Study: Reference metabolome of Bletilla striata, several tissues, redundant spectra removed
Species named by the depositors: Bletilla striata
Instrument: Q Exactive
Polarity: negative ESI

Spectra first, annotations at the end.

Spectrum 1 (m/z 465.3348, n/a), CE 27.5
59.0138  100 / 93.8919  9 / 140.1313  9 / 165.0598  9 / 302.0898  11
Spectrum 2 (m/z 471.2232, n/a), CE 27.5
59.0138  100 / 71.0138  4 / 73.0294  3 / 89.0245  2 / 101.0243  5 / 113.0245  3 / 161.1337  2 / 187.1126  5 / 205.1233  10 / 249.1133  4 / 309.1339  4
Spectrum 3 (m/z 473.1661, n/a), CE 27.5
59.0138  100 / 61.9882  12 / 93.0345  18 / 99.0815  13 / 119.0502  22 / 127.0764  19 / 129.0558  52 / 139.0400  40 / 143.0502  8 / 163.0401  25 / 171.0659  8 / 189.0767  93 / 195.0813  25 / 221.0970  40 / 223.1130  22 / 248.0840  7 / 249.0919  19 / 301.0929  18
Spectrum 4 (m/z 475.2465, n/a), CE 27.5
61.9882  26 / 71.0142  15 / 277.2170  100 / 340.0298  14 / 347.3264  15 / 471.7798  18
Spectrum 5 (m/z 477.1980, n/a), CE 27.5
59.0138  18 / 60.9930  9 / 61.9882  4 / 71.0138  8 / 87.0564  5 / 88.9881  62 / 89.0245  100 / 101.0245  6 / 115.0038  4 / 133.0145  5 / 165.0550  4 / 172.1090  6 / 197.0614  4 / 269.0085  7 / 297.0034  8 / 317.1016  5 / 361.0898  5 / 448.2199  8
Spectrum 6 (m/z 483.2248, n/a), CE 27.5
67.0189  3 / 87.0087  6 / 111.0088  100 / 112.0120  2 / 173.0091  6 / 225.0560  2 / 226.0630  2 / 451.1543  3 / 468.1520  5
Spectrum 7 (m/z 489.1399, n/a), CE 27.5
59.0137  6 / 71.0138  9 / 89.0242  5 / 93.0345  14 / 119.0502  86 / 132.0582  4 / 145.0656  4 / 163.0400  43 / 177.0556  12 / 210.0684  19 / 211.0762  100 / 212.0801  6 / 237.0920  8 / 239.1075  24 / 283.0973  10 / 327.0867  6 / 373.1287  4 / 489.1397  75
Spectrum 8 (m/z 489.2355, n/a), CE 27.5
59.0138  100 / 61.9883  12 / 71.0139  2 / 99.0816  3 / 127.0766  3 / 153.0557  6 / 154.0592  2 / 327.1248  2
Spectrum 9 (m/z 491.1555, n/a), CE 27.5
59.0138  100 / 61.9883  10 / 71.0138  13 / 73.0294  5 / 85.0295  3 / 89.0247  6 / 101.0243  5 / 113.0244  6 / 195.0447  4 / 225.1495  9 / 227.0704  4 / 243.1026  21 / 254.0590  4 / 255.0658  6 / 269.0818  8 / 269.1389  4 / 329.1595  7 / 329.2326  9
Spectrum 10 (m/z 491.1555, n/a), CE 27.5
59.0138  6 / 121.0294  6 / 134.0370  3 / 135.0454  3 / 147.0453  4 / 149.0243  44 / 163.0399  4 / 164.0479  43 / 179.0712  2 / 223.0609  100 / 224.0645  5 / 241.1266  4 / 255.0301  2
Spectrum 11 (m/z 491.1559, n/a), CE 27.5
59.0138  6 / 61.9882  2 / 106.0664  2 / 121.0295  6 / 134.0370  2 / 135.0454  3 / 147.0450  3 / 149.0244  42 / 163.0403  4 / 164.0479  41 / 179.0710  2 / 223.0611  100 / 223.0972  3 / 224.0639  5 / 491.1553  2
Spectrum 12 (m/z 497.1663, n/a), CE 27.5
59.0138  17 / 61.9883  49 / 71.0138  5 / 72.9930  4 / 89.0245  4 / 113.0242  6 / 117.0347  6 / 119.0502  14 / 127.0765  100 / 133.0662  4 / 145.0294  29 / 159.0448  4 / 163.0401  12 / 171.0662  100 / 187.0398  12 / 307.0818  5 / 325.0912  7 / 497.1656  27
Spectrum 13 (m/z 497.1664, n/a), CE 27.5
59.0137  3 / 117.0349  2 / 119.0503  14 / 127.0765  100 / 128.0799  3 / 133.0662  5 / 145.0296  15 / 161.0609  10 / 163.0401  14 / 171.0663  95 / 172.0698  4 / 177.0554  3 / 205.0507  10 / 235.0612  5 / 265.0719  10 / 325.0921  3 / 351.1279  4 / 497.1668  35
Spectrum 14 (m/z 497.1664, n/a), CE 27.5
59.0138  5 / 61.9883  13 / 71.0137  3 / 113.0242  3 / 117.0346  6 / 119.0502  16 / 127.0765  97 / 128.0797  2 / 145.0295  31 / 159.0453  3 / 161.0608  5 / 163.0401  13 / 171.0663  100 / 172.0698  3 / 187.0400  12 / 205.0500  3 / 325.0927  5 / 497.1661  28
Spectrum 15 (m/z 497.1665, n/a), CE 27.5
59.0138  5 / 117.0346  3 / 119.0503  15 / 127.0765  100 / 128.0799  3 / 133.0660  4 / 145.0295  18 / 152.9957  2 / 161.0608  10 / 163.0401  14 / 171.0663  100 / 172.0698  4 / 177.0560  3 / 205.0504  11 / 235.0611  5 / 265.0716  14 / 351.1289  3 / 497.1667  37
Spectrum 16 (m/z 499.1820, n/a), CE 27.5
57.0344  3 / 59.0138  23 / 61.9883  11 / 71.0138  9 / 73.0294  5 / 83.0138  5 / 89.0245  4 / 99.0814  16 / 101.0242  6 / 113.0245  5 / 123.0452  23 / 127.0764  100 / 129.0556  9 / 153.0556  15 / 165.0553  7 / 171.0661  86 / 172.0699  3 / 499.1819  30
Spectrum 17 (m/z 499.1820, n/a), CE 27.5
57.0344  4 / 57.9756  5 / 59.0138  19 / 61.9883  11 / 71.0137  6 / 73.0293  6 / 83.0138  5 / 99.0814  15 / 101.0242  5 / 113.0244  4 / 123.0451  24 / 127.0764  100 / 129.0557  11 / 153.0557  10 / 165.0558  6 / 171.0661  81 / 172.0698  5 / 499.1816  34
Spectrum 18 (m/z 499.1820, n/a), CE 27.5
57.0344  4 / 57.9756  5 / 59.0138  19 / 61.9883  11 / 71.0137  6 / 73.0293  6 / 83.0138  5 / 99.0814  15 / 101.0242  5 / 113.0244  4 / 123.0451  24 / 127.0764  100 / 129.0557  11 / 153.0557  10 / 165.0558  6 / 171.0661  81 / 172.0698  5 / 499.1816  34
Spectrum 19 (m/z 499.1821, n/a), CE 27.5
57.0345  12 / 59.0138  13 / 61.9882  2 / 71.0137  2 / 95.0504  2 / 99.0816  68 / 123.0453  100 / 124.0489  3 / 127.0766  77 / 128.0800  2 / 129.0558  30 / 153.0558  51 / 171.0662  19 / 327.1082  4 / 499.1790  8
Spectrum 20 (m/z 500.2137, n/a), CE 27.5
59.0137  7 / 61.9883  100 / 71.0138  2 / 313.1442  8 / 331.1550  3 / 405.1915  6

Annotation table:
1 (465.3348): Unknown.
2 (471.2232): Not annotated.
3 (473.1661): Ion formula C21H29O12-; adduct and structure open.
Assigned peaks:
m/z 59.0138 C2H3O2-
m/z 93.0345 C6H5O-
m/z 99.0815 C6H11O-
m/z 119.0502 C8H7O-
m/z 127.0764 C7H11O2-
m/z 129.0558 C6H9O3-
m/z 139.0400 C7H7O3-
m/z 143.0502 C10H7O-
m/z 163.0401 C9H7O3-
m/z 171.0659 C8H11O4-
m/z 189.0767 C8H13O5-
m/z 195.0813 C14H11O-
m/z 221.0970 C16H13O-
m/z 223.1130 C16H15O-
m/z 301.0929 C13H17O8-
4 (475.2465): Not annotated.
5 (477.1980): Ion formula C21H33O12-; adduct and structure open.
Assigned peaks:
m/z 59.0138 C2H3O2-
m/z 60.9930 CHO3-
m/z 71.0138 C3H3O2-
m/z 88.9881 C2HO4-
m/z 89.0245 C3H5O3-
m/z 101.0245 C4H5O3-
m/z 115.0038 C4H3O4-
m/z 133.0145 C4H5O5-
m/z 197.0614 C13H9O2-
6 (483.2248): Ion C24H35O10-, likely [M-H]- of C24H36O10; structure open. Likely class: Carboxylic acids and derivatives.
Assigned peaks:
m/z 87.0087 C3H3O3-
m/z 111.0088 C5H3O3-
m/z 173.0091 C6H5O6-
7 (489.1399): Ion C24H25O11-, likely [M-H]- of C24H26O11; structure open. Estimated probability 0.99.
Assigned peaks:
m/z 59.0137 C2H3O2-
m/z 71.0138 C3H3O2-
m/z 89.0242 C3H5O3-
m/z 93.0345 C6H5O-
m/z 119.0502 C8H7O-
m/z 163.0400 C9H7O3-
m/z 177.0556 C10H9O3-
m/z 210.0684 C14H10O2-•
m/z 211.0762 C14H11O2-
m/z 237.0920 C16H13O2-
m/z 489.1397 C24H25O11- precursor
8 (489.2355): Ion formula C23H37O11-; adduct and structure open. Estimated probability 0.92.
Assigned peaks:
m/z 59.0138 C2H3O2-
m/z 153.0557 C8H9O3-
9 (491.1555): Ion formula C24H27O11-; adduct and structure open.
Assigned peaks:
m/z 59.0138 C2H3O2-
m/z 71.0138 C3H3O2-
m/z 73.0294 C3H5O2-
m/z 89.0247 C3H5O3-
m/z 101.0243 C4H5O3-
m/z 113.0244 C5H5O3-
m/z 225.1495 C13H21O3-
m/z 243.1026 C15H15O3-
m/z 269.0818 C16H13O4-
10 (491.1555): Ion C24H27O11-, likely [M-H]- of C24H28O11; structure open.
Assigned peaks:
m/z 59.0138 C2H3O2-
m/z 121.0294 C7H5O2-
m/z 149.0243 C8H5O3-
m/z 163.0399 C9H7O3-
m/z 164.0479 C9H8O3-•
m/z 223.0609 C11H11O5-
11 (491.1559): Ion C24H27O11-, likely [M-H]- of C24H28O11; structure open.
Assigned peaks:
m/z 59.0138 C2H3O2-
m/z 121.0295 C7H5O2-
m/z 149.0244 C8H5O3-
m/z 164.0479 C9H8O3-•
m/z 223.0611 C11H11O5-
m/z 491.1553 C24H27O11- precursor
12 (497.1663): Ion formula C23H29O12-; adduct and structure open. Likely class: Fatty Acyls.
Assigned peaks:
m/z 59.0138 C2H3O2-
m/z 71.0138 C3H3O2-
m/z 113.0242 C5H5O3-
m/z 117.0347 C8H5O-
m/z 119.0502 C8H7O-
m/z 127.0765 C7H11O2-
m/z 145.0294 C9H5O2-
m/z 159.0448 C10H7O2-
m/z 163.0401 C9H7O3-
m/z 171.0662 C8H11O4-
m/z 187.0398 C11H7O3-
m/z 497.1656 C23H29O12- precursor
13 (497.1664): Ion C23H29O12-, likely [M-H]- of C23H30O12; structure open. Likely class: Fatty Acyls.
Assigned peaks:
m/z 119.0503 C8H7O-
m/z 127.0765 C7H11O2-
m/z 133.0662 C9H9O-
m/z 145.0296 C9H5O2-
m/z 161.0609 C10H9O2-
m/z 163.0401 C9H7O3-
m/z 171.0663 C8H11O4-
m/z 205.0507 C11H9O4-
m/z 235.0612 C12H11O5-
m/z 265.0719 C13H13O6-
m/z 497.1668 C23H29O12- precursor
14 (497.1664): Ion formula C23H29O12-; adduct and structure open. Likely class: Fatty Acyls. Estimated probability 1.00.
Assigned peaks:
m/z 59.0138 C2H3O2-
m/z 117.0346 C8H5O-
m/z 119.0502 C8H7O-
m/z 127.0765 C7H11O2-
m/z 145.0295 C9H5O2-
m/z 161.0608 C10H9O2-
m/z 163.0401 C9H7O3-
m/z 171.0663 C8H11O4-
m/z 187.0400 C11H7O3-
m/z 497.1661 C23H29O12- precursor
15 (497.1665): Ion C23H29O12-, likely [M-H]- of C23H30O12; structure open. Likely class: Fatty Acyls. Estimated probability 1.00.
Assigned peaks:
m/z 59.0138 C2H3O2-
m/z 119.0503 C8H7O-
m/z 127.0765 C7H11O2-
m/z 133.0660 C9H9O-
m/z 145.0295 C9H5O2-
m/z 161.0608 C10H9O2-
m/z 163.0401 C9H7O3-
m/z 171.0663 C8H11O4-
m/z 205.0504 C11H9O4-
m/z 235.0611 C12H11O5-
m/z 497.1667 C23H29O12- precursor
16 (499.1820): Ion formula C23H31O12-; adduct and structure open.
Assigned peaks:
m/z 59.0138 C2H3O2-
m/z 71.0138 C3H3O2-
m/z 73.0294 C3H5O2-
m/z 83.0138 C4H3O2-
m/z 99.0814 C6H11O-
m/z 101.0242 C4H5O3-
m/z 113.0245 C5H5O3-
m/z 123.0452 C7H7O2-
m/z 127.0764 C7H11O2-
m/z 129.0556 C6H9O3-
m/z 153.0556 C8H9O3-
m/z 165.0553 C9H9O3-
m/z 171.0661 C8H11O4-
m/z 499.1819 C23H31O12- precursor
17 (499.1820): Ion formula C23H31O12-; adduct and structure open.
Assigned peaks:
m/z 59.0138 C2H3O2-
m/z 71.0137 C3H3O2-
m/z 73.0293 C3H5O2-
m/z 83.0138 C4H3O2-
m/z 99.0814 C6H11O-
m/z 101.0242 C4H5O3-
m/z 123.0451 C7H7O2-
m/z 127.0764 C7H11O2-
m/z 129.0557 C6H9O3-
m/z 153.0557 C8H9O3-
m/z 165.0558 C9H9O3-
m/z 171.0661 C8H11O4-
m/z 499.1816 C23H31O12- precursor
18 (499.1820): Ion formula C23H31O12-; adduct and structure open. Estimated probability 1.00.
Assigned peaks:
m/z 59.0138 C2H3O2-
m/z 71.0137 C3H3O2-
m/z 73.0293 C3H5O2-
m/z 83.0138 C4H3O2-
m/z 99.0814 C6H11O-
m/z 101.0242 C4H5O3-
m/z 123.0451 C7H7O2-
m/z 127.0764 C7H11O2-
m/z 129.0557 C6H9O3-
m/z 153.0557 C8H9O3-
m/z 165.0558 C9H9O3-
m/z 171.0661 C8H11O4-
m/z 499.1816 C23H31O12- precursor
19 (499.1821): Ion C23H31O12-, likely [M-H]- of C23H32O12; structure open. Estimated probability 0.99.
Assigned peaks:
m/z 57.0345 C3H5O-
m/z 59.0138 C2H3O2-
m/z 99.0816 C6H11O-
m/z 123.0453 C7H7O2-
m/z 127.0766 C7H11O2-
m/z 129.0558 C6H9O3-
m/z 153.0558 C8H9O3-
m/z 171.0662 C8H11O4-
m/z 499.1790 C23H31O12- precursor
20 (500.2137): Unknown.
